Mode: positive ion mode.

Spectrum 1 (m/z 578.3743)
59.050|50 = C3H7O+
73.029|8 = C3H5O2+
74.097|4
83.050|6 = C5H7O+
87.045|17 = C4H7O2+
89.060|100 = C4H9O2+
90.064|5
91.058|4
101.060|4 = C5H9O2+
103.039|13 = C4H7O3+
103.076|40 = C5H11O2+
113.060|9 = C6H9O2+
133.086|38
147.101|5 = C7H15O3+
ID: Likely formula C25H52O13 ([M+NH4]+, ion C25H56NO13+). RT 3.8 min.
Ranked candidates for C25H52O13 [M+NH4]+: COCCOCCOCCOCCOCCOCCOCCOCCOCCOCCOCCOCCO, p=37% | none of these, p=63%

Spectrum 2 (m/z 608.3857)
87.045|12 = C4H7O2+
89.060|100 = C4H9O2+ (*CCOCCO)
90.064|5
91.058|5
113.060|8 = C6H9O2+
133.086|33
239.095|4
285.010|6
ID: HO-PEG13-OH, OCCOCCOCCOCCOCCOCCOCCOCCOCCOCCOCCOCCOCCO; C26H54O14, [M+NH4]+. No standard was run. Likely class: Organooxygen compounds. RT 3.8 min.
Ranked candidates for C26H54O14 [M+NH4]+: HO-PEG13-OH, OCCOCCOCCOCCOCCOCCOCCOCCOCCOCCOCCOCCOCCO, p=94% | none of these, p=6%

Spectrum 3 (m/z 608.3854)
73.047|5
87.045|13 = C4H7O2+
89.060|100 = C4H9O2+ (*CCOCCO)
90.064|4
91.058|7
113.060|9 = C6H9O2+
133.086|33
239.095|5
285.009|5
299.061|5
ID: HO-PEG13-OH, OCCOCCOCCOCCOCCOCCOCCOCCOCCOCCOCCOCCOCCO; C26H54O14, [M+NH4]+. No standard was run. RT 4.0 min.
Ranked candidates for C26H54O14 [M+NH4]+: HO-PEG13-OH, OCCOCCOCCOCCOCCOCCOCCOCCOCCOCCOCCOCCOCCO, p=94% | none of these, p=6%

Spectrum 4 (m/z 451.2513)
57.034|2 = C3H5O+
59.050|1 = C3H7O+
69.071|1 = C5H9+
73.029|1 = C3H5O2+
87.045|2 = C4H7O2+
89.060|8 = C4H9O2+
97.065|2 = C6H9O+
98.985|4
109.102|3 = C8H13+
113.060|5 = C6H9O2+
122.081|1
125.096|8 = C8H13O+
127.112|10 = C8H15O+
133.086|2
141.091|3
143.107|2 = C8H15O2+
149.023|3
179.107|1
197.117|2
241.108|2
241.142|2
451.251|100 = precursor
ID: Likely formula C19H40O10 ([M+Na]+, ion C19H40NaO10+). Another ion of the same compound would help confirm this. RT 3.8 min.

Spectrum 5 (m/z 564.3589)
87.045|11 = C4H7O2+
89.060|100 = C4H9O2+
90.063|5
133.086|36
ID: Level 3: C24H50O13 | [M+NH4]+ | dodecaethylene glycol or isomer | OCCOCCOCCOCCOCCOCCOCCOCCOCCOCCOCCOCCO. RT 3.9 min.

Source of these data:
Organism or sample type: Theonella swinhoei
MS platform: Q Exactive
Strain: yellow chemotype
Dataset: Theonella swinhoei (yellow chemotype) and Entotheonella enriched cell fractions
